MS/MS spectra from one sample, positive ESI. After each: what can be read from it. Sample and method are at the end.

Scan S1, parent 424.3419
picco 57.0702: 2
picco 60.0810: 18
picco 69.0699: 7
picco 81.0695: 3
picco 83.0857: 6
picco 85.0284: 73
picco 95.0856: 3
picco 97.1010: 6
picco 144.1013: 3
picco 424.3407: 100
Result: The ion is C25H46NO4+. Class: Fatty Acyls. Confidence 1.00. RT 46.1 min.
Fragment ions: m/z 424.3407 C25H46NO4+ precursor | m/z 144.1013 C7H14NO2+ | m/z 97.1010 C7H13+ | m/z 85.0284 C4H5O2+ | m/z 83.0857 C6H11+ | m/z 81.0695 C6H9+ | m/z 69.0699 C5H9+ | m/z 60.0810 C3H10N+

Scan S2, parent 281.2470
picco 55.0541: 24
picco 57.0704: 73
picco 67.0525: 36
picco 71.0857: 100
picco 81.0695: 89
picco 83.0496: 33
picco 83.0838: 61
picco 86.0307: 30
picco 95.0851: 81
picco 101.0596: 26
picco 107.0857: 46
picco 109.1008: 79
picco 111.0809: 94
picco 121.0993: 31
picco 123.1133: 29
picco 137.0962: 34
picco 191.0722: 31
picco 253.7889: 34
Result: The ion is C18H33O2+. Confidence 1.00. RT 46.2 min.
Fragment ions: m/z 137.0962 C9H13O+ | m/z 111.0809 C7H11O+ | m/z 109.1008 C8H13+ | m/z 107.0857 C8H11+ | m/z 101.0596 C5H9O2+ | m/z 95.0851 C7H11+ | m/z 83.0496 C5H7O+ | m/z 81.0695 C6H9+ | m/z 71.0857 C5H11+ | m/z 57.0704 C4H9+ | m/z 55.0541 C4H7+

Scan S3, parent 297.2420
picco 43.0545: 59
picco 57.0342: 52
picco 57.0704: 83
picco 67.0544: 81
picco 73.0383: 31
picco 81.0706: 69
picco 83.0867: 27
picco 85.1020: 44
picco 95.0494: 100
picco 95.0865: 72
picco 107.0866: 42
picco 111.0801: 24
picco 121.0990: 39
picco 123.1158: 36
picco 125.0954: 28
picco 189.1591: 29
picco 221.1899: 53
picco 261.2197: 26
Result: The ion is C18H33O3+. Confidence 1.00. RT 46.2 min.
Fragment ions: m/z 261.2197 C18H29O+ loss of 2 H2O | m/z 221.1899 C15H25O+ loss of C3H8O2 | m/z 125.0954 C8H13O+ | m/z 123.1158 C9H15+ | m/z 111.0801 C7H11O+ | m/z 95.0494 C6H7O+ | m/z 81.0706 C6H9+ | m/z 67.0544 C5H7+ | m/z 57.0704 C4H9+ | m/z 57.0342 C3H5O+ | m/z 43.0545 C3H7+

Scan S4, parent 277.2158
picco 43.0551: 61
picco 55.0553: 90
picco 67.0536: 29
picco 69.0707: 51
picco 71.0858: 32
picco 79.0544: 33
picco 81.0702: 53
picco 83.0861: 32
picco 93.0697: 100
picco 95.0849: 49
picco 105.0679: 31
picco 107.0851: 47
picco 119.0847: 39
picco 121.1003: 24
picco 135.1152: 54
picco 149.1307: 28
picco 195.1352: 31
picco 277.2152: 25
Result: The ion is C18H29O2+. Confidence 1.00. RT 46.8 min.
Fragment ions: m/z 277.2152 C18H29O2+ precursor | m/z 121.1003 C9H13+ | m/z 119.0847 C9H11+ | m/z 107.0851 C8H11+ | m/z 95.0849 C7H11+ | m/z 93.0697 C7H9+ | m/z 83.0861 C6H11+ | m/z 81.0702 C6H9+ | m/z 79.0544 C6H7+ | m/z 71.0858 C5H11+ | m/z 69.0707 C5H9+ | m/z 67.0536 C5H7+ | m/z 43.0551 C3H7+

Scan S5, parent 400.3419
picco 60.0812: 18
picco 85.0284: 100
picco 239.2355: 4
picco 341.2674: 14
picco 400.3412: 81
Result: The ion is C23H46NO4+. Class: Fatty Acyls. Confidence 1.00. RT 47.1 min.
Fragment ions: m/z 400.3412 C23H46NO4+ precursor | m/z 341.2674 C20H37O4+ loss of C3H9N | m/z 85.0284 C4H5O2+ | m/z 60.0812 C3H10N+

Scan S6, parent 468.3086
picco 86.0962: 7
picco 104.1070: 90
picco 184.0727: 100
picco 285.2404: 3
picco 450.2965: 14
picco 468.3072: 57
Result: [M+H]+ of LPC 14:0, C22H46NO7P (rule-based lipid annotation). RT 47.2 min.
Fragment ions: m/z 468.3072 C22H47NO7P+ precursor | m/z 450.2965 C22H45NO6P+ loss of H2O | m/z 184.0727 C5H15NO4P+ | m/z 104.1070 C5H14NO+ | m/z 86.0962 C5H12N+

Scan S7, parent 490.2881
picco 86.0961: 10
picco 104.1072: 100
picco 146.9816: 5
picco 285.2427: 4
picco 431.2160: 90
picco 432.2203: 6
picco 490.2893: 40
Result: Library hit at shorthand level: LPC 14:0 | C22H46NO7P | [M+Na]+. Branching and the place of the chain on the backbone are not determined. Compound class: lysophosphatidylcholine. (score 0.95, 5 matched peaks). RT 47.3 min.
Fragment ions: m/z 490.2893 C22H46NNaO7P+ precursor | m/z 431.2160 C19H37NaO7P+ loss of C3H9N | m/z 285.2427 C17H33O3+ | m/z 146.9816 C2H5NaO4P+ | m/z 104.1072 C5H14NO+ | m/z 86.0961 C5H12N+

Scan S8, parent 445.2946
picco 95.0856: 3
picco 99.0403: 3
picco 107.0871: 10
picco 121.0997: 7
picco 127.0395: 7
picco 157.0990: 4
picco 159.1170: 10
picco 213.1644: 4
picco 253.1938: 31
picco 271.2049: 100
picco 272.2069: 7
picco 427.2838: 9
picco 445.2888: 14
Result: C27H41O5+; most likely C27H40O5 as [M+H]+. No structure assigned. Class: Steroids and steroid derivatives. Confidence 0.93. RT 47.3 min.
Fragment ions: m/z 445.2888 C27H41O5+ precursor | m/z 427.2838 C27H39O4+ loss of H2O | m/z 271.2049 C19H27O+ | m/z 253.1938 C19H25+ | m/z 159.1170 C12H15+ | m/z 127.0395 C6H7O3+

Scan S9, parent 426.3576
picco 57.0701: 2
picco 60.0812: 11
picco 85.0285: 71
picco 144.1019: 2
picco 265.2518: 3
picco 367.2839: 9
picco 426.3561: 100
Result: The ion is C25H48NO4+. Class: Fatty Acyls. Confidence 1.00. RT 48.0 min.
Fragment ions: m/z 426.3561 C25H48NO4+ precursor | m/z 367.2839 C22H39O4+ loss of C3H9N | m/z 265.2518 C18H33O+ | m/z 85.0285 C4H5O2+ | m/z 60.0812 C3H10N+

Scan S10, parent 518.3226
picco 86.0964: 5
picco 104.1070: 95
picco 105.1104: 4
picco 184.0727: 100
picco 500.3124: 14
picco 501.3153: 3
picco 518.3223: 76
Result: [M+H]+ of LPC 18:3, C26H48NO7P (rule-based lipid annotation). The chain is known only by its carbons and double bonds. RT 48.1 min.
Fragment ions: m/z 518.3223 C26H49NO7P+ precursor | m/z 500.3124 C26H47NO6P+ loss of H2O | m/z 184.0727 C5H15NO4P+ | m/z 104.1070 C5H14NO+ | m/z 86.0964 C5H12N+

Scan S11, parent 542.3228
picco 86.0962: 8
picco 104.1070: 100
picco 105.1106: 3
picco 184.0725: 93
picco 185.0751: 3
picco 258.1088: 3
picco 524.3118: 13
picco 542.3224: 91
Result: lysophosphatidylcholine; LPC 20:5; C28H48NO7P; [M+H]+. Double-bond position and branching are not determined. RT 48.2 min.
Fragment ions: m/z 542.3224 C28H49NO7P+ precursor | m/z 524.3118 C28H47NO6P+ loss of H2O | m/z 184.0725 C5H15NO4P+ | m/z 104.1070 C5H14NO+ | m/z 86.0962 C5H12N+

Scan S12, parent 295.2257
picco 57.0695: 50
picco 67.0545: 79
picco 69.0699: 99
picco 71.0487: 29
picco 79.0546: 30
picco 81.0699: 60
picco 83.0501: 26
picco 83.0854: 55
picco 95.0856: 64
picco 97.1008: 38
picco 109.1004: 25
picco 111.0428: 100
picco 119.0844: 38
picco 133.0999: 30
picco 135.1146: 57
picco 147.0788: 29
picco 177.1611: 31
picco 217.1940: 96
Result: The ion is C18H31O3+. Confidence 1.00. RT 49.5 min.
Fragment ions: m/z 217.1940 C16H25+ loss of C2H6O3 | m/z 119.0844 C9H11+ | m/z 111.0428 C6H7O2+ | m/z 109.1004 C8H13+ | m/z 97.1008 C7H13+ | m/z 95.0856 C7H11+ | m/z 83.0854 C6H11+ | m/z 81.0699 C6H9+ | m/z 79.0546 C6H7+ | m/z 71.0487 C4H7O+ | m/z 69.0699 C5H9+ | m/z 67.0545 C5H7+ | m/z 57.0695 C4H9+

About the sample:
Source: Homo sapiens
Mass spectrometer: 6545 Q-TOF LC/MS
Data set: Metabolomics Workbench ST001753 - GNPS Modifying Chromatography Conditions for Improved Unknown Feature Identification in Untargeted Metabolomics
Keywords: GNPS
